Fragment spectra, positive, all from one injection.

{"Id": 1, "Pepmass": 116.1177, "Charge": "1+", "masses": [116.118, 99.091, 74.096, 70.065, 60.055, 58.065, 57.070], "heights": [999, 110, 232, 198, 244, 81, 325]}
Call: Ion C5H14N3+, likely [M+H]+ of C5H13N3; structure open. Class: Organonitrogen compounds. Estimated probability 1.00. Retention 202 s. CE 35.
Assigned peaks: 57.070: C4H9+ (loss of CH5N3); 58.065: C3H8N+ (loss of C2H6N2); 70.065: C4H8N+ (loss of CH6N2); 74.096: C4H12N+ (loss of CH2N2); 99.091: C5H11N2+ (loss of NH3); 116.118: C5H14N3+ (precursor)
Candidates for C5H13N3 [M+H]+, with the chance of each: 2-butylguanidine, CCCCN=C(N)N, p=0.22; none of these, p=0.78

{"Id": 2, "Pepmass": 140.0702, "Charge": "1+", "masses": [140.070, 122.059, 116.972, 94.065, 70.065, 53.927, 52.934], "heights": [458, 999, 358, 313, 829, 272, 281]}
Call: Composition C7H10NO2+; not identified further. Estimated probability 1.00. Retention 203 s. CE 35.
Assigned peaks: 70.065: C4H8N+ (loss of C3H2O2); 94.065: C6H8N+ (loss of CH2O2); 122.059: C7H8NO+ (loss of H2O); 140.070: C7H10NO2+ (precursor)

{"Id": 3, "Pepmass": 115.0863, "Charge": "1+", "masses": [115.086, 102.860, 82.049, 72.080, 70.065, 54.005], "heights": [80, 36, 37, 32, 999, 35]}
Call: Composition C5H11N2O+; not identified further. Class: Carboxylic acids and derivatives. May be an in-source fragment. Estimated probability 1.00. Retention 204 s. CE 35.
Assigned peaks: 70.065: C4H8N+ (loss of CH3NO); 115.086: C5H11N2O+ (precursor)

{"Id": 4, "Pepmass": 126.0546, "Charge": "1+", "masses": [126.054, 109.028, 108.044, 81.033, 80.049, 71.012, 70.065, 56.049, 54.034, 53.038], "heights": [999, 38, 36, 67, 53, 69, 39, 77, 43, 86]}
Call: Composition C6H8NO2+; not identified further. Estimated probability 1.00. Retention 204 s. CE 35.
Assigned peaks: 53.038: C4H5+ (loss of C2H3NO2); 54.034: C3H4N+ (loss of C3H4O2); 56.049: C3H6N+ (loss of C3H2O2); 70.065: C4H8N+ (loss of C2O2); 71.012: C3H3O2+ (loss of C3H5N); 80.049: C5H6N+ (loss of CH2O2); 81.033: C5H5O+ (loss of CH3NO); 108.044: C6H6NO+ (loss of H2O); 109.028: C6H5O2+ (loss of NH3); 126.054: C6H8NO2+ (precursor)

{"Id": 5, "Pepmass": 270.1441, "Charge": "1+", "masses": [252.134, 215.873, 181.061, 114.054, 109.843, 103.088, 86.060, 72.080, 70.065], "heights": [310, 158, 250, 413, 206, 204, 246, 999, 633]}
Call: Ion C12H20N3O4+, likely [M+H]+ of C12H19N3O4; structure open. Estimated probability 0.74. Retention 204 s. CE 35.
Assigned peaks: 70.065: C4H8N+; 72.080: C4H10N+; 86.060: C4H8NO+; 114.054: C5H8NO2+; 181.061: C8H9N2O3+ (loss of C4H11NO); 252.134: C12H18N3O3+ (loss of H2O)

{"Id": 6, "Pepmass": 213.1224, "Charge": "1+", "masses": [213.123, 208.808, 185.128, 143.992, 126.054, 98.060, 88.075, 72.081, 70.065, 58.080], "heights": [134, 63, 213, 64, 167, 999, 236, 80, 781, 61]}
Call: Ion C10H17N2O3+, likely [M+H]+ of C10H16N2O3; structure open. Class: Carboxylic acids and derivatives. Estimated probability 0.97. Retention 205 s. CE 35.
Assigned peaks: 70.065: C4H8N+; 72.081: C4H10N+; 88.075: C4H10NO+; 98.060: C5H8NO+; 126.054: C6H8NO2+ (loss of C4H9NO); 185.128: C9H17N2O2+ (loss of CO); 213.123: C10H17N2O3+ (precursor)
Candidates for C10H16N2O3 [M+H]+, with the chance of each: 2-(morpholine-4-carbonyl)pyrrolidine-1-carbaldehyde, O=CN1CCCC1C(=O)N1CCOCC1, p=0.31; none of these, p=0.69

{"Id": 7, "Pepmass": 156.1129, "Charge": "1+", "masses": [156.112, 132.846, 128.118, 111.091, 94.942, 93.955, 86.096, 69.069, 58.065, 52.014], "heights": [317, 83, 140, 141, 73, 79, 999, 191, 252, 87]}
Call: Ion C7H14N3O+, likely [M+H]+ of C7H13N3O; structure open. Estimated probability 0.94. Retention 205 s. CE 35.
Assigned peaks: 58.065: C3H8N+ (loss of C4H6N2O); 69.069: C5H9+ (loss of C2H5N3O); 86.096: C5H12N+ (loss of C2H2N2O); 111.091: C6H11N2+ (loss of CH3NO); 128.118: C6H14N3+ (loss of CO); 156.112: C7H14N3O+ (precursor)
Candidates for C7H13N3O [M+H]+, with the chance of each: 2-amino-4-butan-2-yl-1,4-dihydroimidazol-5-one, CCC(C)C1N=C(N)NC1=O, p=0.12; none of these, p=0.88

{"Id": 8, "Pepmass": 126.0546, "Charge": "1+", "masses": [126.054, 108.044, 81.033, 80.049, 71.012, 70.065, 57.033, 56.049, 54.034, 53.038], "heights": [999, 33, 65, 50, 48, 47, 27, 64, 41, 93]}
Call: Composition C6H8NO2+; not identified further. Estimated probability 1.00. Retention 207 s. CE 35.
Assigned peaks: 53.038: C4H5+ (loss of C2H3NO2); 54.034: C3H4N+ (loss of C3H4O2); 56.049: C3H6N+ (loss of C3H2O2); 57.033: C3H5O+ (loss of C3H3NO); 70.065: C4H8N+ (loss of C2O2); 71.012: C3H3O2+ (loss of C3H5N); 80.049: C5H6N+ (loss of CH2O2); 81.033: C5H5O+ (loss of CH3NO); 108.044: C6H6NO+ (loss of H2O); 126.054: C6H8NO2+ (precursor)

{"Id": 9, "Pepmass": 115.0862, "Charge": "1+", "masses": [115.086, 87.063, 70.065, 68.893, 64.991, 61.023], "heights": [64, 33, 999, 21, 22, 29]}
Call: Composition C5H11N2O+; not identified further. Class: Carboxylic acids and derivatives. May be an in-source fragment. Estimated probability 1.00. Retention 207 s. CE 35.
Assigned peaks: 70.065: C4H8N+ (loss of CH3NO); 115.086: C5H11N2O+ (precursor)

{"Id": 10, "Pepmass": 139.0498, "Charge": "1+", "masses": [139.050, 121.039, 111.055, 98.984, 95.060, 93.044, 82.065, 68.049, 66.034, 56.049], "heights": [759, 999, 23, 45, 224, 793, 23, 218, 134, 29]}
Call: Level 2: Urocanic acid | C6H6N2O2 | [M+H]+ | O=C(O)C=Cc1cnc[nH]1. Class: Organoheterocyclic compounds / Azoles. Retention 208 s. CE 35.
Assigned peaks: 66.034: C4H4N+ (loss of C2H3NO2); 68.049: C4H6N+ (loss of C2HNO2); 93.044: C5H5N2+ (loss of CH2O2); 95.060: C5H7N2+ (loss of CO2); 121.039: C6H5N2O+ (loss of H2O); 139.050: C6H7N2O2+ (precursor)

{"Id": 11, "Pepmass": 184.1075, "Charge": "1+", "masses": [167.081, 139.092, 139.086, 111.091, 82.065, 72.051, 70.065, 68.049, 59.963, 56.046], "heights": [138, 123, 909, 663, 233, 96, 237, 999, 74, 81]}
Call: Ion C8H14N3O2+, likely [M+H]+ of C8H13N3O2; structure open. Class: Carboxylic acids and derivatives. Estimated probability 0.96. Retention 208 s. CE 35.
Assigned peaks: 68.049: C4H6N+; 70.065: C4H8N+; 82.065: C5H8N+; 111.091: C6H11N2+ (loss of C2H3NO2); 139.086: C7H11N2O+ (loss of CH3NO); 167.081: C8H11N2O2+ (loss of NH3)

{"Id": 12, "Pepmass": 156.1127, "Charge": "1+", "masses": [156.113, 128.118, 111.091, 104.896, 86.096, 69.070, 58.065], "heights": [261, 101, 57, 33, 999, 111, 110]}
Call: Composition C7H14N3O+; not identified further. Estimated probability 1.00. Retention 208 s. CE 35.
Assigned peaks: 58.065: C3H8N+ (loss of C4H6N2O); 69.070: C5H9+ (loss of C2H5N3O); 86.096: C5H12N+ (loss of C2H2N2O); 111.091: C6H11N2+ (loss of CH3NO); 128.118: C6H14N3+ (loss of CO); 156.113: C7H14N3O+ (precursor)

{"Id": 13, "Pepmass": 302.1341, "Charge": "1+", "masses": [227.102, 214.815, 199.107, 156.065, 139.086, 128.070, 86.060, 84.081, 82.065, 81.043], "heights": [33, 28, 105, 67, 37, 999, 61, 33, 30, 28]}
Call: Ion C12H20N3O6+, likely [M+H]+ of C12H19N3O6; structure open. Estimated probability 0.99. Retention 209 s. CE 35.
Assigned peaks: 86.060: C4H8NO+; 128.070: C6H10NO2+; 156.065: C7H10NO3+; 199.107: C9H15N2O3+
Candidates for C12H19N3O6 [M+H]+, with the chance of each: COC(=O)N1CCCC1C(=O)NC(C)C(=O)NCC(=O)O (in silico), p=0.21; none of these, p=0.79

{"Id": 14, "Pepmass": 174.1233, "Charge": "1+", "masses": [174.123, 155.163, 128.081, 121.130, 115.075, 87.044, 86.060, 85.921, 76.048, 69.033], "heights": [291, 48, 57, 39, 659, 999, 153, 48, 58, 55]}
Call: Ion C7H16N3O2+, likely [M+H]+ of C7H15N3O2; structure open. Class: Carboxylic acids and derivatives. Estimated probability 0.97. Retention 209 s. CE 35.
Assigned peaks: 69.033: C4H5O+; 86.060: C4H8NO+ (loss of C3H8N2O); 87.044: C4H7O2+ (loss of C3H9N3); 115.075: C6H11O2+ (loss of CH5N3); 128.081: C5H10N3O+ (loss of C2H6O); 174.123: C7H16N3O2+ (precursor)
Candidates for C7H15N3O2 [M+H]+, with the chance of each: ethyl 4-(diaminomethylideneamino)butanoate, CCOC(=O)CCCNC(=N)N (in silico), p=0.17; none of these, p=0.83

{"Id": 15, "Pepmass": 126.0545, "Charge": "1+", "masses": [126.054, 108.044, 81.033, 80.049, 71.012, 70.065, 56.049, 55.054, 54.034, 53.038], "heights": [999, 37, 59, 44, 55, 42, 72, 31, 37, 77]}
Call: Composition C6H8NO2+; not identified further. Estimated probability 1.00. Retention 210 s. CE 35.
Assigned peaks: 53.038: C4H5+ (loss of C2H3NO2); 54.034: C3H4N+ (loss of C3H4O2); 55.054: C4H7+ (loss of C2HNO2); 56.049: C3H6N+ (loss of C3H2O2); 70.065: C4H8N+ (loss of C2O2); 71.012: C3H3O2+ (loss of C3H5N); 80.049: C5H6N+ (loss of CH2O2); 81.033: C5H5O+ (loss of CH3NO); 108.044: C6H6NO+ (loss of H2O); 126.054: C6H8NO2+ (precursor)

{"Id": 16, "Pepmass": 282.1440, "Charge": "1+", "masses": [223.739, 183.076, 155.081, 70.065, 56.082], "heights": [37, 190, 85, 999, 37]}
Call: Ion formula probably C13H20N3O4+. Estimated probability 0.78. Retention 210 s. CE 35.
Assigned peaks: 70.065: C4H8N+; 155.081: C7H11N2O2+; 183.076: C8H11N2O3+ (loss of C5H9NO)

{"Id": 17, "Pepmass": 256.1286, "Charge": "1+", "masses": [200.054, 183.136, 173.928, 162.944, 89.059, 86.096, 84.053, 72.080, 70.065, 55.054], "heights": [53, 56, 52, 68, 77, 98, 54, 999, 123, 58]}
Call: Composition C11H18N3O4+; not identified further. Class: Carboxylic acids and derivatives. Estimated probability 0.99. Retention 211 s. CE 35.
Assigned peaks: 55.054: C4H7+; 70.065: C4H8N+; 72.080: C4H10N+; 86.096: C5H12N+; 89.059: C4H9O2+

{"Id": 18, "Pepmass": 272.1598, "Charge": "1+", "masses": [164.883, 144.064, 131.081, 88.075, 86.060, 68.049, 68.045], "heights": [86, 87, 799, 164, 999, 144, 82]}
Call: Ion C12H22N3O4+, likely [M+H]+ of C12H21N3O4; structure open. Class: Carboxylic acids and derivatives. Estimated probability 0.98. Retention 211 s. CE 35.
Assigned peaks: 68.049: C4H6N+; 86.060: C4H8NO+; 88.075: C4H10NO+; 131.081: C5H11N2O2+; 144.064: C6H10NO3+

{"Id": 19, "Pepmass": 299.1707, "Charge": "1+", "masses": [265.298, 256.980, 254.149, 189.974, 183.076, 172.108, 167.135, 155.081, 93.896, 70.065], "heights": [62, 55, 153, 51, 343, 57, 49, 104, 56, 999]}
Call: Composition C13H23N4O4+; not identified further. Estimated probability 0.98. Retention 211 s. CE 35.
Assigned peaks: 70.065: C4H8N+; 155.081: C7H11N2O2+; 172.108: C7H14N3O2+; 183.076: C8H11N2O3+; 254.149: C12H20N3O3+ (loss of CH3NO)

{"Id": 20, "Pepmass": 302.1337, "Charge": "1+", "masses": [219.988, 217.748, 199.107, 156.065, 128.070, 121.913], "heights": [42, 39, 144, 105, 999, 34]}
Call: Ion C12H20N3O6+, likely [M+H]+ of C12H19N3O6; structure open. Estimated probability 0.99. Retention 212 s. CE 35.
Assigned peaks: 128.070: C6H10NO2+; 156.065: C7H10NO3+; 199.107: C9H15N2O3+
Candidates for C12H19N3O6 [M+H]+, with the chance of each: COC(=O)N1CCCC1C(=O)NC(C)C(=O)NCC(=O)O (in silico), p=0.21; none of these, p=0.79

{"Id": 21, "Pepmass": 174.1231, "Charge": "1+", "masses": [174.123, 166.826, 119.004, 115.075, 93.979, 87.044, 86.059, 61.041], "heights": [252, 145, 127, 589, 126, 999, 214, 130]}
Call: Composition C7H16N3O2+; not identified further. Estimated probability 0.99. Retention 213 s. CE 35.
Assigned peaks: 86.059: C4H8NO+ (loss of C3H8N2O); 87.044: C4H7O2+ (loss of C3H9N3); 115.075: C6H11O2+ (loss of CH5N3); 174.123: C7H16N3O2+ (precursor)

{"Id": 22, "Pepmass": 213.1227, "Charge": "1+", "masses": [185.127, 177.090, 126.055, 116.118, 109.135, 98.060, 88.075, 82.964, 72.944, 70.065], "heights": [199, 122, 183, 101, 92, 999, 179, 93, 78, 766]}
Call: Ion C10H17N2O3+, likely [M+H]+ of C10H16N2O3; structure open. Class: Carboxylic acids and derivatives. Estimated probability 0.96. Retention 213 s. CE 35.
Assigned peaks: 70.065: C4H8N+; 88.075: C4H10NO+; 98.060: C5H8NO+; 126.055: C6H8NO2+ (loss of C4H9NO); 185.127: C9H17N2O2+ (loss of CO)
Candidates for C10H16N2O3 [M+H]+, with the chance of each: 2-(morpholine-4-carbonyl)pyrrolidine-1-carbaldehyde, O=CN1CCCC1C(=O)N1CCOCC1, p=0.31; none of these, p=0.69

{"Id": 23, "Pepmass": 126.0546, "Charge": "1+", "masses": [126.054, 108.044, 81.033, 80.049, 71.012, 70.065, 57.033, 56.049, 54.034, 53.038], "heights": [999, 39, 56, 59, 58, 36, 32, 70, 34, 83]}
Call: Composition C6H8NO2+; not identified further. Estimated probability 1.00. Retention 213 s. CE 35.
Assigned peaks: 53.038: C4H5+ (loss of C2H3NO2); 54.034: C3H4N+ (loss of C3H4O2); 56.049: C3H6N+ (loss of C3H2O2); 57.033: C3H5O+ (loss of C3H3NO); 70.065: C4H8N+ (loss of C2O2); 71.012: C3H3O2+ (loss of C3H5N); 80.049: C5H6N+ (loss of CH2O2); 81.033: C5H5O+ (loss of CH3NO); 108.044: C6H6NO+ (loss of H2O); 126.054: C6H8NO2+ (precursor)

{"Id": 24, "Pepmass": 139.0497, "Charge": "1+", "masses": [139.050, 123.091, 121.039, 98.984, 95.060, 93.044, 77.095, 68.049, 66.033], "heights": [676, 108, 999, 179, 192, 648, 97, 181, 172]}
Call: [M+H]+, C6H6N2O2, O=C(O)C=Cc1cnc[nH]1, Urocanic acid [level 2]. Retention 214 s. CE 35.
Assigned peaks: 66.033: C4H4N+ (loss of C2H3NO2); 68.049: C4H6N+ (loss of C2HNO2); 93.044: C5H5N2+ (loss of CH2O2); 95.060: C5H7N2+ (loss of CO2); 121.039: C6H5N2O+ (loss of H2O); 139.050: C6H7N2O2+ (precursor)

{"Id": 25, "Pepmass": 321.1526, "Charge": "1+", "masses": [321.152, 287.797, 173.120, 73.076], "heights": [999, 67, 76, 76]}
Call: Ion C13H22N4NaO4+, likely [M+Na]+ of C13H22N4O4; structure open. Another ion of the same compound would help confirm this. Estimated probability 0.92. Retention 216 s. CE 35.
Assigned peaks: 73.076: C3H9N2+; 173.120: C12H15N+•; 321.152: C13H22N4NaO4+ (precursor)

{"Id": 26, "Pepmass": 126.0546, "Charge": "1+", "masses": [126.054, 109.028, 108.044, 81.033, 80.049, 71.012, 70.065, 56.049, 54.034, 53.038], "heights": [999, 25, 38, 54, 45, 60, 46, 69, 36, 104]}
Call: Composition C6H8NO2+; not identified further. Estimated probability 1.00. Retention 216 s. CE 35.
Assigned peaks: 53.038: C4H5+ (loss of C2H3NO2); 54.034: C3H4N+ (loss of C3H4O2); 56.049: C3H6N+ (loss of C3H2O2); 70.065: C4H8N+ (loss of C2O2); 71.012: C3H3O2+ (loss of C3H5N); 80.049: C5H6N+ (loss of CH2O2); 81.033: C5H5O+ (loss of CH3NO); 108.044: C6H6NO+ (loss of H2O); 109.028: C6H5O2+ (loss of NH3); 126.054: C6H8NO2+ (precursor)

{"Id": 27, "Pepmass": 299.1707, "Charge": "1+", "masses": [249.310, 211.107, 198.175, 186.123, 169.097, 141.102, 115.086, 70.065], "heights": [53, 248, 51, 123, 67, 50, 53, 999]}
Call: Ion C13H23N4O4+, likely [M+H]+ of C13H22N4O4; structure open. Estimated probability 0.99. Retention 216 s. CE 35.
Assigned peaks: 70.065: C4H8N+; 115.086: C5H11N2O+; 141.102: C7H13N2O+; 169.097: C8H13N2O2+; 186.123: C8H16N3O2+; 211.107: C10H15N2O3+ (loss of C3H8N2O)
Candidates for C13H22N4O4 [M+H]+, with the chance of each: CC(=O)NC(C)C(=O)N1CCCC1C(=O)NC(C)C(N)=O, p=0.30; CC(=O)NC(C)C(=O)NC(C)C(=O)N1CCCC1C(N)=O (in silico), p=0.06; none of these, p=0.64

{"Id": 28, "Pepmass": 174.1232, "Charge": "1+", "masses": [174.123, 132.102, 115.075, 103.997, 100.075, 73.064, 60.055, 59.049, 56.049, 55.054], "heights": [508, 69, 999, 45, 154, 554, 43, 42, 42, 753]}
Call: Ion C7H16N3O2+, likely [M+H]+ of C7H15N3O2; structure open. Estimated probability 0.99. Retention 216 s. CE 35.
Assigned peaks: 55.054: C4H7+; 56.049: C3H6N+; 59.049: C3H7O+; 73.064: C4H9O+; 100.075: C5H10NO+ (loss of C2H6N2O); 115.075: C6H11O2+ (loss of CH5N3); 132.102: C6H14NO2+ (loss of CH2N2); 174.123: C7H16N3O2+ (precursor)

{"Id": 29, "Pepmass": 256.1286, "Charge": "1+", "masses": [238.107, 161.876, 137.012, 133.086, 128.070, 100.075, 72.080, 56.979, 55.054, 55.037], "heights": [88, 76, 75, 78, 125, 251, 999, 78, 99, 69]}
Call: Composition C11H18N3O4+; not identified further. Class: Carboxylic acids and derivatives. Estimated probability 0.99. Retention 217 s. CE 35.
Assigned peaks: 55.054: C4H7+; 72.080: C4H10N+; 100.075: C5H10NO+; 128.070: C6H10NO2+; 133.086: C6H13O3+

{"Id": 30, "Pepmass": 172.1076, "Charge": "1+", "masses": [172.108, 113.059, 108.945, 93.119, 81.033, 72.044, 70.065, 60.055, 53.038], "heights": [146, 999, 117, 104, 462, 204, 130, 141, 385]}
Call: Ion C7H14N3O2+, likely [M+H]+ of C7H13N3O2; structure open. Estimated probability 0.95. Retention 218 s. CE 35.
Assigned peaks: 53.038: C4H5+; 70.065: C4H8N+; 72.044: C3H6NO+; 81.033: C5H5O+ (loss of C2H9N3O); 113.059: C6H9O2+ (loss of CH5N3); 172.108: C7H14N3O2+ (precursor)

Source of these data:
Organism: Homo sapiens
Instrument: Obitrap ID-X Tribrid
Method: HILIC, positive ESI, metabolomics
Time: 834 days post-mortem
Decomposition stage: Skeletonised
Material: tibial bone
Clinical group: deceased body donor
Project: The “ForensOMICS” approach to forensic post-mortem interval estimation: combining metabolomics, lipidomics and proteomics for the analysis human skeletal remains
